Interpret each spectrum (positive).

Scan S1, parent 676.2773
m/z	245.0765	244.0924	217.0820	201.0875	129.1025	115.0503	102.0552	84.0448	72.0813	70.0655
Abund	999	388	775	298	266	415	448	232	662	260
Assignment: Likely formula C26H41N7O14 ([M+H]+, ion C26H42N7O14+). Likely class: Polypeptides. Retention time: 0.5 min.
Peak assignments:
  70.0655: C4H8N+
  72.0813: C4H10N+
  84.0448: C4H6NO+
  102.0552: C4H8NO2+
  115.0503: C4H7N2O2+
  129.1025: C6H13N2O+
  201.0875: C8H13N2O4+
  217.0820: C8H13N2O5+
  244.0924: C9H14N3O5+
  245.0765: C9H13N2O6+
Structure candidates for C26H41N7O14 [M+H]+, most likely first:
  CC(NC(=O)C(CCC(=O)O)NC(=O)CNC(=O)CNC(=O)C(NC(=O)C(CCC(=O)O)NC(=O)C(N)CC(=O)O)C(C)C)C(=O)O (in silico) (0.15)
  something else (0.85)

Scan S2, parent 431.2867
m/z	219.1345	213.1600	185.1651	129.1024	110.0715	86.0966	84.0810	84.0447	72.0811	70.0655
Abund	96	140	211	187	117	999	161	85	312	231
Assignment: Likely formula C20H38N4O6 ([M+H]+, ion C20H39N4O6+). Likely class: Polypeptides. Retention time: 2.3 min.
Peak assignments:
  70.0655: C4H8N+
  72.0811: C4H10N+
  84.0447: C4H6NO+
  84.0810: C5H10N+
  86.0966: C5H12N+
  110.0715: C5H8N3+
  129.1024: C6H13N2O+
  185.1651: C10H21N2O+
  213.1600: C11H21N2O2+
  219.1345: C9H19N2O4+

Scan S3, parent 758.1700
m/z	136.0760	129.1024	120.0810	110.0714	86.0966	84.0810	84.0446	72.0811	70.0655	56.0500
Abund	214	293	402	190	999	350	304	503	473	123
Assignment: Ion C23H41N3O21PS+; neutral C23H40N3O21PS, RDBE 6; structure open. Retention time: 5.0 min.
Peak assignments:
  56.0500: C3H6N+
  70.0655: C4H8N+
  72.0811: C4H10N+
  84.0446: C4H6NO+
  84.0810: C5H10N+
  86.0966: C5H12N+
  110.0714: C5H8N3+
  120.0810: C8H10N+
  129.1024: C6H13N2O+
  136.0760: C8H10NO+

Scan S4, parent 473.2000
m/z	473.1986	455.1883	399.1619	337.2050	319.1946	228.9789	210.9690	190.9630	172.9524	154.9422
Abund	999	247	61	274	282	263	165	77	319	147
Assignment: Not annotated. Retention time: 5.9 min.

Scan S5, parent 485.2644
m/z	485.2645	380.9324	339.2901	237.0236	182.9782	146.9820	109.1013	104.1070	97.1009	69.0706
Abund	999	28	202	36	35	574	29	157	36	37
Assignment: Ion formula C23H43NaO7P+; adduct and structure open. Another ion of the same compound would help confirm this. Retention time: 6.4 min.
Peak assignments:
  69.0706: C5H9+
  97.1009: C7H13+
  109.1013: C8H13+
  146.9820: C2H5NaO4P+
  339.2901: C21H39O3+
  485.2645: C23H43NaO7P+ precursor

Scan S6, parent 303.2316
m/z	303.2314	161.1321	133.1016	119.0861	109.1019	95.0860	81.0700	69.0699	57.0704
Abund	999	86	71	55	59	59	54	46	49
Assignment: Likely formula C20H30O2 ([M+H]+, ion C20H31O2+). Likely class: Prenol lipids. Retention time: 7.4 min.
Peak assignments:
  57.0704: C4H9+
  69.0699: C5H9+
  81.0700: C6H9+
  95.0860: C7H11+
  109.1019: C8H13+
  119.0861: C9H11+
  133.1016: C10H13+
  161.1321: C12H17+
  303.2314: C20H31O2+ precursor

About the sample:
Species: Mus musculus
Acquired on: Q Exactive
Study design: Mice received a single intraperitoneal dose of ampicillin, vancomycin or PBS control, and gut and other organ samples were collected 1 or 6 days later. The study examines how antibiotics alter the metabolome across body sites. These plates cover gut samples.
Extract: methanol-water (1:1)
Method: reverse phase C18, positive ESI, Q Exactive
Data set: ABX 3D Mouse Plates 1-16
Repository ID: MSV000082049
